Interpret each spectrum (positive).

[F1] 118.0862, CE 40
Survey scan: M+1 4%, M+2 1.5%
55.0546 / 8 <C4H7+ (loss of CH5NO2)>
72.0808 / 100 <C4H10N+ (loss of CH2O2)>
118.0863 / 4 <C5H12NO2+ (precursor)>
Assignment: The ion is C5H12NO2+. Likely class: Carboxylic acids and derivatives. Confidence 1.00. Elutes at 275 s.

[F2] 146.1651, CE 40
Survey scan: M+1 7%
58.0652 / 7 <C3H8N+ (loss of C4H12N2)>
72.0808 / 100 <C4H10N+ (loss of C3H10N2)>
75.0042 / 2
75.0917 / 7 <C3H11N2+ (loss of C4H9N)>
84.0806 / 3
100.0217 / 3
100.0757 / 7
104.9921 / 3
112.1118 / 22
129.1384 / 8 <C7H17N2+ (loss of NH3)>
146.1649 / 5 <C7H20N3+ (precursor)>
Assignment: Neutral formula C7H19N3 ([M+H]+); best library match spermidine, SMILES NCCCNCCCCN. Compound class: Organonitrogen compounds. Elutes at 279 s.

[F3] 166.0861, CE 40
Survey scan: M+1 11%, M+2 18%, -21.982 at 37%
61.0457 / 6
62.0787 / 5
85.0482 / 6
87.0441 / 7 <C4H7O2+ (loss of C5H5N)>
89.9592 / 5
100.0457 / 6
120.0807 / 100 <C8H10N+ (loss of CH2O2)>
124.0870 / 9
130.8982 / 6
Assignment: Likely formula C9H11NO2 ([M+H]+, ion C9H12NO2+). Confidence 0.97. Elutes at 281 s.
Candidates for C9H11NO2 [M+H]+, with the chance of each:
Phenylalanine, NC(Cc1ccccc1)C(=O)O, p=18%
not listed, p=82%

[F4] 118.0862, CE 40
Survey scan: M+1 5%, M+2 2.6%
55.0546 / 9 <C4H7+ (loss of CH5NO2)>
72.0808 / 100 <C4H10N+ (loss of CH2O2)>
118.0863 / 3 <C5H12NO2+ (precursor)>
Assignment: The ion is C5H12NO2+. Likely class: Carboxylic acids and derivatives. Confidence 1.00. Elutes at 289 s.

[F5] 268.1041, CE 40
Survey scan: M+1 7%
136.0618 / 100 <C5H6N5+ (loss of C5H8O4)>
Assignment: The ion is C10H14N5O4+. Confidence 0.90. Elutes at 293 s.
Candidates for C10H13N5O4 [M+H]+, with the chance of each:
2-(hydroxymethyl)-5-(2-imino-1H-purin-9-yl)oxolane-3,4-diol, N=c1nc2c(c[nH]1)ncn2C1OC(CO)C(O)C1O, p=18%
Adenosine, Nc1ncnc2c1ncn2C1OC(CO)C(O)C1O, p=7%
Nc1nncc2c1ncn2C1OC(CO)C(O)C1O, p=4%
2-(6-aminopurin-9-yl)oxane-3,4,5-triol, Nc1ncnc2c1ncn2C1OCC(O)C(O)C1O, p=4%
not listed, p=67%

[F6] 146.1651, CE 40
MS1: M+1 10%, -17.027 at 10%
58.0652 / 6 <C3H8N+ (loss of C4H12N2)>
72.0808 / 100 <C4H10N+ (loss of C3H10N2)>
75.0917 / 5 <C3H11N2+ (loss of C4H9N)>
84.0806 / 6
86.0065 / 3
100.0758 / 3
102.8681 / 2
112.1120 / 29
129.1385 / 13 <C7H17N2+ (loss of NH3)>
146.1652 / 8 <C7H20N3+ (precursor)>
Assignment: Neutral formula C7H19N3 ([M+H]+); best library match spermidine, SMILES NCCCCNCCCN. Class: Organic nitrogen compounds > Organonitrogen compounds. Elutes at 293 s.

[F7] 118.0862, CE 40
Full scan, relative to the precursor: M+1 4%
55.0546 / 8 <C4H7+ (loss of CH5NO2)>
72.0808 / 100 <C4H10N+ (loss of CH2O2)>
118.0862 / 4 <C5H12NO2+ (precursor)>
Assignment: The ion is C5H12NO2+. Likely class: Carboxylic acids and derivatives. Confidence 1.00. Elutes at 302 s.

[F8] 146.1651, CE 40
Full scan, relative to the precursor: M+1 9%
58.0654 / 5 <C3H8N+ (loss of C4H12N2)>
72.0808 / 100 <C4H10N+ (loss of C3H10N2)>
75.0915 / 5 <C3H11N2+ (loss of C4H9N)>
82.0649 / 2
84.0806 / 4
100.0217 / 2
100.0755 / 6
112.1120 / 28
129.1388 / 12 <C7H17N2+ (loss of NH3)>
146.1650 / 7 <C7H20N3+ (precursor)>
Assignment: [M+H]+ of spermidine (C7H19N3); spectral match. NCCCCNCCCN. (Organonitrogen compounds). Elutes at 306 s.

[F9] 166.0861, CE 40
66.9263 / 6
87.0439 / 8 <C4H7O2+ (loss of C5H5N)>
120.0808 / 100 <C8H10N+ (loss of CH2O2)>
124.0872 / 13
Assignment: Likely formula C9H11NO2 ([M+H]+, ion C9H12NO2+). Confidence 0.93. Elutes at 308 s.
Candidates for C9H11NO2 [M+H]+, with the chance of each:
Phenylalanine, NC(Cc1ccccc1)C(=O)O, p=26%
not listed, p=74%

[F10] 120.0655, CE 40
56.0496 / 44 <C3H6N+ (loss of CH2O2 + H2O)>
74.0600 / 100 <C3H8NO+ (loss of CH2O2)>
79.0291 / 12
102.0549 / 22 <C4H8NO2+ (loss of H2O)>
Assignment: Likely formula C4H9NO3 ([M+H]+, ion C4H10NO3+). Likely class: Carboxylic acids and derivatives. Confidence 1.00. Elutes at 310 s.
Candidates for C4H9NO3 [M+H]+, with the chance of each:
threonine, CC(O)C(N)C(=O)O, p=16%
not listed, p=84%

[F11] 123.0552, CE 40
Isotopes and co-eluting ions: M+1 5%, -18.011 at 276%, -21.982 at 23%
55.8919 / 1
80.0494 / 9 <C5H6N+ (loss of HNCO)>
96.0444 / 3 <C5H6NO+ (loss of HCN)>
113.8384 / 1
123.0552 / 100 <C6H7N2O+ (precursor)>
Assignment: Likely formula C6H6N2O ([M+H]+, ion C6H7N2O+). Confidence 0.96. Elutes at 316 s.
Candidates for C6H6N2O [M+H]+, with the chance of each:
Nicotinamide, NC(=O)c1cccnc1, p=48%
Isonicotinamide, NC(=O)c1ccncc1, p=34%
not listed, p=18%

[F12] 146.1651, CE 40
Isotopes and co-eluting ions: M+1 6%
58.0655 / 7 <C3H8N+ (loss of C4H12N2)>
72.0808 / 100 <C4H10N+ (loss of C3H10N2)>
75.0917 / 6 <C3H11N2+ (loss of C4H9N)>
84.0806 / 4
100.0755 / 2
112.1121 / 28
129.1384 / 13 <C7H17N2+ (loss of NH3)>
146.1653 / 6 <C7H20N3+ (precursor)>
Assignment: [M+H]+ of spermidine (C7H19N3); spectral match. NCCCCNCCCN. Class: Organonitrogen compounds. Elutes at 320 s.

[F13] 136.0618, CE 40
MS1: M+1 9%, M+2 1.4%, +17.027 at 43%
55.9507 / 1
83.0920 / 1
89.0611 / 1
91.0539 / 1
94.0396 / 1 <C4H4N3+ (loss of CH2N2)>
119.0351 / 2 <C5H3N4+ (loss of NH3)>
136.0618 / 100 <C5H6N5+ (precursor)>
Assignment: The ion is C5H6N5+. Likely class: Imidazopyrimidines. Confidence 1.00. Elutes at 321 s.

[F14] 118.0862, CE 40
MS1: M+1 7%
55.0546 / 8 <C4H7+ (loss of CH5NO2)>
72.0808 / 100 <C4H10N+ (loss of CH2O2)>
118.0864 / 2 <C5H12NO2+ (precursor)>
Assignment: The ion is C5H12NO2+. Likely class: Carboxylic acids and derivatives. Confidence 1.00. Elutes at 325 s.

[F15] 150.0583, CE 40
56.0498 / 100 <C3H6N+ (loss of C2H6O2S)>
61.0109 / 42 <C2H5S+ (loss of C3H7NO2)>
102.0551 / 33 <C4H8NO2+ (loss of CH4S)>
104.0529 / 78 <C4H10NS+ (loss of CH2O2)>
133.0315 / 39 <C5H9O2S+ (loss of NH3)>
133.0929 / 26
Assignment: Methionine, C5H11NO2S, [M+H]+, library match (level 2). SMILES CSCCC(N)C(=O)O. Compound class: Organic acids and derivatives / Carboxylic acids and derivatives. Elutes at 328 s.

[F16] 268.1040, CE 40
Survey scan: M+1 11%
136.0618 / 100 <C5H6N5+ (loss of C5H8O4)>
Assignment: The ion is C10H14N5O4+. Confidence 0.97. Elutes at 329 s.
Candidates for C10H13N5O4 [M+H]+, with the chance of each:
2-(hydroxymethyl)-5-(2-imino-1H-purin-9-yl)oxolane-3,4-diol, N=c1nc2c(c[nH]1)ncn2C1OC(CO)C(O)C1O, p=14%
Adenosine, Nc1ncnc2c1ncn2C1OC(CO)C(O)C1O, p=8%
2-(6-aminopurin-9-yl)oxane-3,4,5-triol, Nc1ncnc2c1ncn2C1OCC(O)C(O)C1O, p=5%
not listed, p=73%

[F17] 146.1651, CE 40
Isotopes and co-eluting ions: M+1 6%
58.0654 / 6 <C3H8N+ (loss of C4H12N2)>
72.0808 / 100 <C4H10N+ (loss of C3H10N2)>
75.0917 / 6 <C3H11N2+ (loss of C4H9N)>
84.0806 / 4
100.0758 / 2
112.1120 / 27
129.1386 / 14 <C7H17N2+ (loss of NH3)>
146.1651 / 7 <C7H20N3+ (precursor)>
Assignment: C7H19N3, seen as [M+H]+. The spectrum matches spermidine, NCCCCNCCCN (MSI level 2). Class: Organic nitrogen compounds > Organonitrogen compounds. Elutes at 333 s.

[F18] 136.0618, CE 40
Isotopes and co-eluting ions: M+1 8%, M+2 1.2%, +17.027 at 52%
94.0398 / 1 <C4H4N3+ (loss of CH2N2)>
118.0653 / 1
119.0350 / 2 <C5H3N4+ (loss of NH3)>
136.0618 / 100 <C5H6N5+ (precursor)>
Assignment: The ion is C5H6N5+. Confidence 1.00. Elutes at 335 s.

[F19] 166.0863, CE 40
55.9697 / 5
119.0189 / 7
120.0809 / 100 <C8H10N+ (loss of CH2O2)>
124.0872 / 6
143.0365 / 8
Assignment: Likely formula C9H11NO2 ([M+H]+, ion C9H12NO2+). Confidence 0.92. Elutes at 335 s.
Candidates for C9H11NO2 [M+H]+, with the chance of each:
Phenylalanine, NC(Cc1ccccc1)C(=O)O, p=30%
not listed, p=70%

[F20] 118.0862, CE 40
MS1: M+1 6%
55.0545 / 9 <C4H7+ (loss of CH5NO2)>
72.0808 / 100 <C4H10N+ (loss of CH2O2)>
118.0861 / 3 <C5H12NO2+ (precursor)>
Assignment: The ion is C5H12NO2+. Likely class: Carboxylic acids and derivatives. Confidence 1.00. Elutes at 337 s.

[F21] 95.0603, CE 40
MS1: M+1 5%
50.9969 / 4
54.0341 / 100 <C3H4N+ (loss of C2H3N)>
82.8943 / 5
95.0604 / 8 <C5H7N2+ (precursor)>
Assignment: The ion is C5H7N2+. Confidence 0.99. Elutes at 337 s.

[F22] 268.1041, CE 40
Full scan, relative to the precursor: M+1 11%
136.0618 / 100 <C5H6N5+ (loss of C5H8O4)>
Assignment: The ion is C10H14N5O4+. Confidence 0.99. Elutes at 343 s.
Candidates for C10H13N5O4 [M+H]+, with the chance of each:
2-(hydroxymethyl)-5-(2-imino-1H-purin-9-yl)oxolane-3,4-diol, N=c1nc2c(c[nH]1)ncn2C1OC(CO)C(O)C1O, p=19%
Adenosine, Nc1ncnc2c1ncn2C1OC(CO)C(O)C1O, p=6%
Nc1nncc2c1ncn2C1OC(CO)C(O)C1O, p=3%
not listed, p=72%

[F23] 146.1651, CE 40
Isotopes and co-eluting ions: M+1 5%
58.0653 / 5 <C3H8N+ (loss of C4H12N2)>
72.0807 / 100 <C4H10N+ (loss of C3H10N2)>
75.0916 / 6 <C3H11N2+ (loss of C4H9N)>
84.0807 / 3
112.1119 / 26
129.1385 / 11 <C7H17N2+ (loss of NH3)>
146.1649 / 7 <C7H20N3+ (precursor)>
Assignment: spermidine, C7H19N3, [M+H]+, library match (level 2). SMILES C(CCN)CNCCCN. Class: Organic nitrogen compounds > Organonitrogen compounds. Elutes at 347 s.

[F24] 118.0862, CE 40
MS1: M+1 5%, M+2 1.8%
55.0546 / 9 <C4H7+ (loss of CH5NO2)>
72.0808 / 100 <C4H10N+ (loss of CH2O2)>
118.0862 / 4 <C5H12NO2+ (precursor)>
Assignment: The ion is C5H12NO2+. Likely class: Carboxylic acids and derivatives. Confidence 1.00. Elutes at 349 s.

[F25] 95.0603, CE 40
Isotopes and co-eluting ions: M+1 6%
54.0341 / 100 <C3H4N+ (loss of C2H3N)>
56.9547 / 4
95.0603 / 12 <C5H7N2+ (precursor)>
Assignment: The ion is C5H7N2+. Possibly formed in the source. Confidence 0.91. Elutes at 351 s.

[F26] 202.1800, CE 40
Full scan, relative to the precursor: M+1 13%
57.0700 / 4
62.0602 / 39 <C2H8NO+ (loss of C9H16O)>
81.0700 / 3 <C6H9+ (loss of C5H15NO2)>
84.0806 / 4 <C5H10N+ tetrahydropyridinium (piperidine type)>
85.0646 / 7 <C5H9O+ (loss of C6H15NO)>
102.0913 / 100 <C5H12NO+ (loss of C6H12O)>
123.1168 / 7 <C9H15+ (loss of C2H9NO2)>
146.1176 / 5 <C7H16NO2+ (loss of C4H8)>
184.1693 / 3
202.1801 / 93 <C11H24NO2+ (precursor)>
Assignment: [M+H]+, C11H23NO2, CC1(C)CC(O)CC(C)(C)N1CCO, 4-Hydroxy-1-(2-hydroxyethyl)-2,2,6,6-tetramethylpiperidine [level 2]. Elutes at 351 s.

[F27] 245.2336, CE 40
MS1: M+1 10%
58.0653 / 5 <C3H8N+ (loss of C9H21N3O)>
72.0444 / 3 <C3H6NO+ (loss of C9H23N3)>
72.0807 / 5
84.0806 / 10 <C5H10N+ (loss of C7H19N3O)>
100.0756 / 100 <C5H10NO+ (loss of C7H19N3)>
102.9681 / 6
112.1119 / 86 <C7H14N+ (loss of C5H15N3O)>
112.8955 / 6
120.9784 / 3
129.1385 / 47 <C7H17N2+ (loss of C5H12N2O)>
171.1490 / 29 <C9H19N2O+ (loss of C3H10N2)>
Assignment: N1-acetylspermine, C12H28N4O, [M+H]+, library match (level 2). SMILES CC(=O)NCCCNCCCCNCCCN. Compound class: Organic acids and derivatives / Carboxylic acids and derivatives. Elutes at 353 s.

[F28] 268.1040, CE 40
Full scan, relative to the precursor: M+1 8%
136.0618 / 100 <C5H6N5+ (loss of C5H8O4)>
Assignment: The ion is C10H14N5O4+. Confidence 0.99. Elutes at 355 s.
Candidates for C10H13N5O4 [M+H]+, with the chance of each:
2-(hydroxymethyl)-5-(2-imino-1H-purin-9-yl)oxolane-3,4-diol, N=c1nc2c(c[nH]1)ncn2C1OC(CO)C(O)C1O, p=14%
Adenosine, Nc1ncnc2c1ncn2C1OC(CO)C(O)C1O, p=8%
2-(6-aminopurin-9-yl)oxane-3,4,5-triol, Nc1ncnc2c1ncn2C1OCC(O)C(O)C1O, p=4%
not listed, p=74%

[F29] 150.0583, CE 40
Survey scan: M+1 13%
56.0497 / 100 <C3H6N+ (loss of C2H6O2S)>
61.0107 / 57 <C2H5S+ (loss of C3H7NO2)>
89.8714 / 24
102.0548 / 28 <C4H8NO2+ (loss of CH4S)>
104.0528 / 99 <C4H10NS+ (loss of CH2O2)>
133.0317 / 90 <C5H9O2S+ (loss of NH3)>
Assignment: Putatively Methionine (C5H11NO2S, [M+H]+): CSCCC(N)C(=O)O. Compound class: Carboxylic acids and derivatives. Elutes at 355 s.

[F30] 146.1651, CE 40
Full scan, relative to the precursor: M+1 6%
58.0655 / 6 <C3H8N+ (loss of C4H12N2)>
72.0808 / 100 <C4H10N+ (loss of C3H10N2)>
75.0918 / 7 <C3H11N2+ (loss of C4H9N)>
84.0808 / 6
112.1120 / 28
129.1385 / 14 <C7H17N2+ (loss of NH3)>
146.1651 / 8 <C7H20N3+ (precursor)>
Assignment: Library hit: spermidine; C7H19N3; [M+H]+; C(CCN)NCCCCN. Compound class: Organic nitrogen compounds > Organonitrogen compounds. Elutes at 360 s.

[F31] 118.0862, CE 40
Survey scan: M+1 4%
55.0546 / 9 <C4H7+ (loss of CH5NO2)>
72.0808 / 100 <C4H10N+ (loss of CH2O2)>
118.0861 / 3 <C5H12NO2+ (precursor)>
Assignment: The ion is C5H12NO2+. Likely class: Carboxylic acids and derivatives. Confidence 1.00. Elutes at 360 s.

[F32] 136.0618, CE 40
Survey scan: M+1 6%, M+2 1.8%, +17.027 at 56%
91.8672 / 1
94.0399 / 1 <C4H4N3+ (loss of CH2N2)>
119.0350 / 2 <C5H3N4+ (loss of NH3)>
136.0618 / 100 <C5H6N5+ (precursor)>
Assignment: The ion is C5H6N5+. Confidence 1.00. Elutes at 362 s.

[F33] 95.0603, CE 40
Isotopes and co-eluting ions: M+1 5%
54.0342 / 100 <C3H4N+ (loss of C2H3N)>
68.8949 / 5
72.0399 / 5
74.9090 / 4
95.0605 / 10 <C5H7N2+ (precursor)>
Assignment: The ion is C5H7N2+. Confidence 0.99. Elutes at 364 s.

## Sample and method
Sample origin: Homo sapiens
Mass spectrometer: Thermo Q Exactive Plus Orbitrap
Study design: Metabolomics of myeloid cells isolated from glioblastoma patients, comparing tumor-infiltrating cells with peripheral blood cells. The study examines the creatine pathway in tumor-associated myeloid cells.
Clinical group: glioblastoma
Material: tumor-infiltrating myeloid cells
Sample: treatment: Tumor; chromatography: HILIC; Water''s Xbridge amide (100 x 3mm, 3.5 um)
Data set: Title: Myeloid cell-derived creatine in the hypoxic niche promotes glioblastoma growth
